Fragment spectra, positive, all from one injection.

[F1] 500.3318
{"peaks": [[114.091, 61, "C6H12NO+"], [209.164, 8, "C12H21N2O+"], [227.174, 10, "C12H23N2O2+"], [228.158, 49, "C12H22NO3+"], [245.184, 15, "C12H25N2O3+"], [340.257, 12, "C18H34N3O3+"], [341.241, 100, "C18H33N2O4+"], [342.245, 18], [358.268, 11, "C18H36N3O4+"], [500.332, 9, "C25H46N3O7+ precursor"]]}
Best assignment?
C25H46N3O7+; most likely C25H45N3O7 as [M+H]+. No structure assigned. Class: Fatty Acyls. Confidence 0.96. It comes off at 4.9 min.
Ranked candidates for C25H45N3O7 [M+H]+: 13% COC(=O)CCCCC(=O)NCCCCCC(=O)NCCCCCC(=O)NCCCCCC(=O)O (in silico); 87% not listed

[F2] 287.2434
{"peaks": [[128.081, 100, "C5H10N3O+"], [128.143, 9, "C8H18N+"], [160.169, 32, "C9H22NO+"], [196.169, 16, "C12H22NO+"], [228.195, 13, "C13H26NO2+"], [238.190, 14, "C13H24N3O+"], [241.121, 6], [255.951, 6], [269.152, 6], [287.242, 45, "C14H31N4O2+ precursor"]]}
Annotation?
C14H31N4O2+; most likely C14H30N4O2 as [M+H]+. No structure assigned. Confidence 0.92. It comes off at 5.1 min.

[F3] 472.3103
{"peaks": [[83.085, 11, "C6H11+"], [89.059, 25, "C4H9O2+"], [111.079, 17, "C7H11O+"], [129.090, 18, "C7H13O2+"], [133.085, 27, "C6H13O3+"], [155.106, 100, "C9H15O2+"], [173.116, 13, "C9H17O3+"], [177.111, 6, "C8H17O4+"], [217.142, 18, "C11H21O4+"], [261.169, 9]]}
Best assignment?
C21H46NO10+; most likely C21H42O10 as [M+NH4]+. No structure assigned. Confidence 0.94. It comes off at 5.1 min.

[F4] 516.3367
{"peaks": [[83.085, 12, "C6H11+"], [89.059, 30, "C4H9O2+"], [111.080, 20, "C7H11O+"], [129.090, 19, "C7H13O2+"], [133.085, 33, "C6H13O3+"], [155.106, 100, "C9H15O2+"], [173.117, 13, "C9H17O3+"], [177.111, 6, "C8H17O4+"], [217.142, 19, "C11H21O4+"], [261.168, 11, "C13H25O5+"]]}
Identity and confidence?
C23H50NO11+; most likely C23H46O11 as [M+NH4]+. No structure assigned. Confidence 0.93. It comes off at 5.2 min.

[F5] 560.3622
{"peaks": [[83.085, 12, "C6H11+"], [89.059, 34, "C4H9O2+"], [111.080, 20, "C7H11O+"], [129.090, 22, "C7H13O2+"], [133.085, 43, "C6H13O3+"], [155.106, 100, "C9H15O2+"], [173.117, 11, "C9H17O3+"], [177.112, 8, "C8H17O4+"], [217.142, 18, "C11H21O4+"], [261.167, 10, "C13H25O5+"]]}
What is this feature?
C25H54NO12+; most likely C25H50O12 as [M+NH4]+. No structure assigned. Confidence 0.96. It comes off at 5.3 min.

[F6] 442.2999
{"peaks": [[89.059, 18, "C4H9O2+"], [125.095, 36, "C8H13O+"], [133.085, 19, "C6H13O3+"], [143.106, 13, "C8H15O2+"], [169.121, 100, "C10H17O2+"], [187.132, 16, "C10H19O3+"], [231.158, 22, "C12H23O4+"], [275.184, 11], [407.262, 10, "C20H39O8+"], [424.177, 13]]}
Annotation?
C20H44NO9+; most likely C20H40O9 as [M+NH4]+. No structure assigned. Confidence 0.98. It comes off at 5.5 min.

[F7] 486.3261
{"peaks": [[89.059, 22, "C4H9O2+"], [97.100, 8, "C7H13+"], [125.095, 36, "C8H13O+"], [133.085, 22, "C6H13O3+"], [143.106, 10, "C8H15O2+"], [169.121, 100, "C10H17O2+"], [177.112, 5, "C8H17O4+"], [187.132, 13, "C10H19O3+"], [231.158, 17, "C12H23O4+"], [275.184, 10]]}
Identity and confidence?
C22H48NO10+; most likely C22H44O10 as [M+NH4]+. No structure assigned. Confidence 0.99. It comes off at 5.6 min.

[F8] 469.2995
{"peaks": [[89.059, 28, "C4H9O2+"], [97.101, 16, "C7H13+"], [125.095, 37, "C8H13O+"], [133.085, 24, "C6H13O3+"], [143.033, 17, "C6H7O4+"], [161.044, 12, "C6H9O5+"], [169.121, 100, "C10H17O2+"], [187.132, 11, "C10H19O3+"], [223.063, 13], [231.158, 13, "C12H23O4+"]]}
Which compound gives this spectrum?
C22H45O10+; most likely C22H44O10 as [M+H]+. No structure assigned. Class: Fatty Acyls. Confidence 0.94. It comes off at 5.6 min.

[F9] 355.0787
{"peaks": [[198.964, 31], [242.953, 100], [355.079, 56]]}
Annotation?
Unassigned. It comes off at 5.7 min.

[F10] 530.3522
{"peaks": [[89.059, 26, "C4H9O2+"], [97.100, 9, "C7H13+"], [125.095, 35, "C8H13O+"], [133.085, 26, "C6H13O3+"], [143.106, 11, "C8H15O2+"], [169.121, 100, "C10H17O2+"], [177.111, 7, "C8H17O4+"], [187.132, 14, "C10H19O3+"], [231.158, 17, "C12H23O4+"], [275.184, 10, "C14H27O5+"]]}
Which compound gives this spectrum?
C24H52NO11+; most likely C24H48O11 as [M+NH4]+. No structure assigned. Confidence 0.99. It comes off at 5.7 min.

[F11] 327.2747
{"peaks": [[89.059, 5], [133.085, 5], [152.143, 3, "C10H18N+"], [170.153, 4, "C10H20NO+"], [212.175, 15, "C11H22N3O+"], [267.242, 8, "C16H31N2O+"], [268.226, 11, "C16H30NO2+"], [293.221, 2], [310.248, 17, "C17H32N3O2+"], [327.274, 100, "C17H35N4O2+ precursor"]]}
What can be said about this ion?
C17H35N4O2+; most likely C17H34N4O2 as [M+H]+. No structure assigned. Confidence 0.98. It comes off at 6.0 min.

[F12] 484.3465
{"peaks": [[89.059, 15, "C4H9O2+"], [121.100, 8, "C9H13+"], [133.085, 19, "C6H13O3+"], [139.111, 39, "C9H15O+"], [157.121, 10, "C9H17O2+"], [183.137, 100, "C11H19O2+"], [201.148, 16, "C11H21O3+"], [245.173, 23, "C13H25O4+"], [289.198, 7], [421.277, 11, "C21H41O8+"]]}
Identity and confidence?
C23H50NO9+; most likely C23H46O9 as [M+NH4]+. No structure assigned. Class: Fatty Acyls. Confidence 0.93. It comes off at 6.1 min.

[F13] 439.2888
{"peaks": [[89.059, 19, "C4H9O2+"], [121.100, 22, "C9H13+"], [133.085, 17, "C6H13O3+"], [139.111, 52, "C9H15O+"], [183.137, 100, "C11H19O2+"], [201.147, 16, "C11H21O3+"], [207.090, 37], [235.096, 17], [393.202, 13], [421.197, 19]]}
Annotation?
The ion is C21H43O9+. This ion alone may not settle the call. Confidence 0.94. It comes off at 6.1 min.

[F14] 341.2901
{"peaks": [[152.143, 4, "C10H18N+"], [170.153, 4, "C10H20NO+"], [212.175, 6, "C11H22N3O+"], [226.190, 7, "C12H24N3O+"], [267.242, 23, "C16H31N2O+"], [268.226, 15, "C16H30NO2+"], [293.220, 4], [310.247, 7, "C17H32N3O2+"], [324.263, 7, "C18H34N3O2+"], [341.289, 100, "C18H37N4O2+ precursor"]]}
Identity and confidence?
C18H37N4O2+; most likely C18H36N4O2 as [M+H]+. No structure assigned. Confidence 0.80. It comes off at 6.2 min.

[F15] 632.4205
{"peaks": [[89.059, 42, "C4H9O2+"], [121.100, 13, "C9H13+"], [133.085, 43, "C6H13O3+"], [139.111, 56, "C9H15O+"], [157.121, 9, "C9H17O2+"], [177.111, 11, "C8H17O4+"], [183.137, 100, "C11H19O2+"], [201.147, 18, "C11H21O3+"], [245.173, 17, "C13H25O4+"], [289.200, 6]]}
Best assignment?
C29H62NO13+; most likely C29H58O13 as [M+NH4]+. No structure assigned. Confidence 0.97. It comes off at 6.4 min.

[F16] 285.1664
{"peaks": [[129.051, 12, "C4H10NaO3+"], [225.127, 1], [239.142, 1], [257.153, 1], [267.137, 1], [267.172, 1], [285.166, 100, "C13H26NaO5+ precursor"]]}
Best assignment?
C13H26NaO5+; most likely C13H26O5 as [M+Na]+. No structure assigned. Confidence 0.96. It comes off at 6.6 min.

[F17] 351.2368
{"peaks": [[89.059, 44, "C4H9O2+"], [97.100, 50, "C7H13+"], [107.085, 19, "C8H11+"], [125.095, 100, "C8H13O+"], [133.086, 24, "C6H13O3+"], [169.121, 91, "C10H17O2+"], [207.136, 23], [305.175, 18], [315.159, 28], [333.167, 34]]}
Best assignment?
C17H35O7+; most likely C17H34O7 as [M+H]+. No structure assigned. Class: Fatty Acyls. Confidence 0.94. It comes off at 6.6 min.

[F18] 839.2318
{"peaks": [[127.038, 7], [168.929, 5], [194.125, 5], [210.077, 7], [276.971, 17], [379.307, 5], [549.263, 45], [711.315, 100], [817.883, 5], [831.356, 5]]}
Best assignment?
No confident match or formula. It comes off at 7.3 min.

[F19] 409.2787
{"peaks": [[81.069, 9, "C6H9+"], [89.059, 41, "C4H9O2+"], [97.064, 8, "C6H9O+"], [101.059, 15, "C5H9O2+"], [121.101, 31, "C9H13+"], [133.085, 30, "C6H13O3+"], [139.111, 100, "C9H15O+"], [183.137, 80, "C11H19O2+"], [201.147, 11, "C11H21O3+"], [351.213, 10]]}
Identity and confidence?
C20H41O8+; most likely C20H40O8 as [M+H]+. No structure assigned. Confidence 0.96. It comes off at 7.3 min.

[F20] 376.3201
{"peaks": [[109.100, 15, "C8H13+"], [135.116, 17, "C10H15+"], [149.132, 20, "C11H17+"], [163.147, 22, "C12H19+"], [177.162, 15, "C13H21+"], [195.137, 18, "C12H19O2+"], [249.182, 16, "C16H25O2+"], [263.199, 15, "C17H27O2+"], [359.293, 100, "C24H39O2+"], [376.317, 67, "C24H42NO2+ precursor"]]}
What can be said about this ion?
The ion is C24H42NO2+. Class: Steroids and steroid derivatives. Confidence 1.00. It comes off at 7.4 min.

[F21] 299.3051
{"peaks": [[268.262, 100, "C17H34NO+"], [282.278, 15, "C18H36NO+"], [299.304, 43, "C18H39N2O+ precursor"]]}
Identity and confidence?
C18H39N2O+; most likely C18H38N2O as [M+H]+. No structure assigned. Confidence 1.00. It comes off at 8.3 min.
Ranked candidates for C18H38N2O [M+H]+: 44% N-[3-(methylamino)propyl]tetradecanamide, CCCCCCCCCCCCCC(=O)NCCCNC; 56% not listed

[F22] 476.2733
{"peaks": [[120.965, 5], [195.002, 4, "C3H9NaO6P+"], [313.272, 22, "C19H37O3+"], [415.220, 15, "C19H37NaO6P+"], [433.230, 100, "C19H39NaO7P+"], [476.273, 4, "C21H44NNaO7P+ precursor"]]}
Identity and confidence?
LPE 16:0, C21H44NO7P, [M+Na]+ (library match). The spectrum gives chain length, not branching or attachment site. Compound class: lysophosphatidylethanolamine. It comes off at 9.3 min.

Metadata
Source given for the study: environmental samples
Acquired on: LTQ Orbitrap Elite
Material: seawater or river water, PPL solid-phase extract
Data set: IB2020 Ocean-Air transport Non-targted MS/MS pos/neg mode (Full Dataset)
